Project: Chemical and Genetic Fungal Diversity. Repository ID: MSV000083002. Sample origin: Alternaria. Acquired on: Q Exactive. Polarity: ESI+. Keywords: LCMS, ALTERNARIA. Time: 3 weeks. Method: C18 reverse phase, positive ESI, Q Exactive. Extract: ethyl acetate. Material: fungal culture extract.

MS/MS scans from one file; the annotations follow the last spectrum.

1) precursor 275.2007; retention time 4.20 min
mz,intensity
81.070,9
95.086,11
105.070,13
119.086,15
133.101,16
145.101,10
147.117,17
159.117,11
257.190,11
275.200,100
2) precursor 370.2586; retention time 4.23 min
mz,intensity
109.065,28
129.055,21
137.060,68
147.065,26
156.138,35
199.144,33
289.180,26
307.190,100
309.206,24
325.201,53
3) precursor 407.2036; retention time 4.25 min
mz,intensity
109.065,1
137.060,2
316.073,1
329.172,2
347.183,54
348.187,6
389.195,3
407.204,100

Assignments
1 (275.2007): The ion is C18H27O2+.
Annotated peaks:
81.070 C6H9+
95.086 C7H11+
105.070 C8H9+
119.086 C9H11+
145.101 C11H13+
147.117 C11H15+
159.117 C12H15+
257.190 C18H25O+ (loss of H2O)
275.200 C18H27O2+ (precursor)
2 (370.2586): The ion is C20H36NO5+.
Annotated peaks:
109.065 C7H9O+
129.055 C6H9O3+
137.060 C8H9O2+
147.065 C6H11O4+
156.138 C9H18NO+
289.180 C18H25O3+ (loss of C2H11NO2)
307.190 C18H27O4+ (loss of C2H9NO)
309.206 C18H29O4+ (loss of C2H7NO)
325.201 C18H29O5+ (loss of C2H7N)
3 (407.2036): C20H32NaO7+; most likely C20H32O7 as [M+Na]+. No structure assigned.
Ranked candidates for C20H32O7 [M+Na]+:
CC(=O)OCC=CCCC(O)C1CCC(C(O)CCC=CCOC(C)=O)O1 (0.11)
CC(=O)OCCCCCCCCCCCC(OC(C)=O)C1=CC(=O)OC1O (0.06)
not listed (0.83)
Annotated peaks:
329.172 C18H26NaO4+ (loss of C2H6O3)
347.183 C18H28NaO5+ (loss of C2H4O2)
389.195 C20H30NaO6+ (loss of H2O)
407.204 C20H32NaO7+ (precursor)
